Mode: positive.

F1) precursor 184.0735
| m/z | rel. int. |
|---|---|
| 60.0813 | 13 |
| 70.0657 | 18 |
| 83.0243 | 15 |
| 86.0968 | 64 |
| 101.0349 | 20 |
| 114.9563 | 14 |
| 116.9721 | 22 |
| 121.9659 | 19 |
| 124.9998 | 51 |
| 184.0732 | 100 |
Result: Best structure, with high confidence: Phosphocholine, C[N+](C)(C)CCOP(=O)([O-])O (C5H15NO4P, [M]+). Estimated probability 0.94. tR 299 s.
Structure candidates for C5H14NO4P [M]+, most likely first: Phosphocholine, C[N+](C)(C)CCOP(=O)([O-])O (0.94) | none of these (0.06)
Annotated peaks: 60.0813 C3H10N+ protonated trimethylamine | 70.0657 C4H8N+ | 86.0968 C5H12N+ loss of H3PO4 | 124.9998 C2H6O4P+ loss of C3H9N | 184.0732 C5H15NO4P+ (precursor)

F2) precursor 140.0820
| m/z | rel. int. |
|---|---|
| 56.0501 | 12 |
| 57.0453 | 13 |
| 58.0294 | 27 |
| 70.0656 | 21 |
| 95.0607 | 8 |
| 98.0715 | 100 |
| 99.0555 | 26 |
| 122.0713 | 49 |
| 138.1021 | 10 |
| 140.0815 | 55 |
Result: Likely formula C6H9N3O ([M+H]+, ion C6H10N3O+). Estimated probability 0.85. tR 303 s.
Annotated peaks: 56.0501 C3H6N+ loss of C3H4N2O | 57.0453 C2H5N2+ loss of C4H5NO | 58.0294 C2H4NO+ loss of C4H6N2 | 70.0656 C4H8N+ loss of C2H2N2O | 95.0607 C5H7N2+ loss of CH3NO | 98.0715 C4H8N3+ loss of C2H2O | 99.0555 C4H7N2O+ loss of C2H3N | 122.0713 C6H8N3+ loss of H2O | 140.0815 C6H10N3O+ (precursor)

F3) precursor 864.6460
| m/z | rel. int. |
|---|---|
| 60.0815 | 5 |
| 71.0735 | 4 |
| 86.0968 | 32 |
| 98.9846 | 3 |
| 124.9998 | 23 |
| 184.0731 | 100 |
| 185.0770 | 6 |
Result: Likely formula C50H90NO8P ([M+H]+, ion C50H91NO8P+). Likely class: Glycerophospholipids. Estimated probability 0.99. tR 301 s.
Annotated peaks: 60.0815 C3H10N+ | 86.0968 C5H12N+ | 124.9998 C2H6O4P+ | 184.0731 C5H15NO4P+

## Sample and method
Species: Mus musculus
MS platform: Q Exactive Plus
Preparation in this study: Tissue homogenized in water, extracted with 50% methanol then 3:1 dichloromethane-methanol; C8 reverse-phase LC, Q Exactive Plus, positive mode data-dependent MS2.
Material: large intestine tissue
Treatment: vehicle
Health: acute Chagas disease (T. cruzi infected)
Time: 10 days of treatment
Intestine segment position: C
Data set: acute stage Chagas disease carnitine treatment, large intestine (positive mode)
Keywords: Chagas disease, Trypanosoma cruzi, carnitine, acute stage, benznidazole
